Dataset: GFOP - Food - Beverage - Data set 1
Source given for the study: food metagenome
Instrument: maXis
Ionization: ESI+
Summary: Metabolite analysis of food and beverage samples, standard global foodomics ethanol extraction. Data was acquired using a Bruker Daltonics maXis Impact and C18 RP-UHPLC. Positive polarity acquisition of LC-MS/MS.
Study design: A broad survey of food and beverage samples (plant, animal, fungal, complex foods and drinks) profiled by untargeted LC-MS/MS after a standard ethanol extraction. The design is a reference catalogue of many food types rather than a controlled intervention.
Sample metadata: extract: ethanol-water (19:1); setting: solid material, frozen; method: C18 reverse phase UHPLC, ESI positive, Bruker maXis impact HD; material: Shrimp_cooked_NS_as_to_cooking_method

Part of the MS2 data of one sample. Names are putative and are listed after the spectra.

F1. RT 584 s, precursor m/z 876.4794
{"ions": [[120.9666, 94], [184.0735, 53], [207.9980, 999, "C3H8NNaO6P+"], [209.0020, 40], [385.2791, 40], [619.4719, 72], [669.4896, 140], [670.4934, 73], [691.4721, 282], [692.4742, 124], [693.4719, 45], [789.4419, 80], [790.4490, 38], [876.4781, 258, "C48H72NNaO10P+ precursor"]]}
F2. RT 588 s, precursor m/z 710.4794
{"ions": [[109.1042, 45], [184.0733, 687, "C5H15NO4P+"], [211.2055, 103, "C14H27O+"], [254.2495, 44, "C16H32NO+"], [285.2405, 290], [286.2463, 90], [328.2633, 80, "C22H34NO+"], [339.2558, 58], [569.4589, 999, "C37H61O4+"], [570.4575, 288], [571.4584, 53], [707.4896, 53]]}
F3. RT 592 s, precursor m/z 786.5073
{"ions": [[93.0707, 34], [105.0704, 31], [107.0861, 31], [119.0861, 32], [121.1019, 50, "C9H13+"], [131.0856, 37], [135.1166, 31], [184.0735, 146, "C5H15NO4P+"], [335.2589, 41, "C21H35O3+"], [354.2788, 51], [385.2745, 40, "C25H37O3+"], [645.4883, 999, "C43H65O4+"], [646.4915, 509], [647.4955, 110]]}
F4. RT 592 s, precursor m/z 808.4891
{"ions": [[120.9662, 152], [164.0089, 419, "C2H8NNaO4P+"], [184.0734, 999], [185.0768, 146], [186.0767, 119], [385.2726, 101], [645.4899, 155, "C43H65O4+"], [667.4689, 603], [668.4714, 304], [669.4874, 459], [670.4904, 185], [765.4459, 275, "C43H67NaO8P+"], [766.4500, 146], [808.4883, 430, "C45H72NNaO8P+ precursor"]]}
F5. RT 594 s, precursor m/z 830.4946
{"ions": [[119.0856, 65, "C9H11+"], [131.0859, 45, "C10H11+"], [133.1016, 59, "C10H13+"], [184.0734, 438], [185.0781, 51], [201.1647, 42, "C15H21+"], [203.1794, 66, "C15H23+"], [359.2588, 212, "C23H35O3+"], [360.2599, 57], [361.2734, 213, "C23H37O3+"], [362.2785, 54], [645.4879, 999], [646.4909, 457], [647.4950, 102]]}

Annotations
F1 (876.4794): Lipid PS 42:11 (C48H72NO10P, [M+Na]+); chains and positions are not fixed.
F2 (710.4794): The ion is C39H69NO8P+. Likely class: Glycerophospholipids.
F3 (786.5073): The ion is C45H73NO8P+. Likely class: Glycerophospholipids.
F4 (808.4891): The ion is C45H72NNaO8P+.
F5 (830.4946): Lipid: PS 40:9 (C46H72NO10P, [M+H]+).
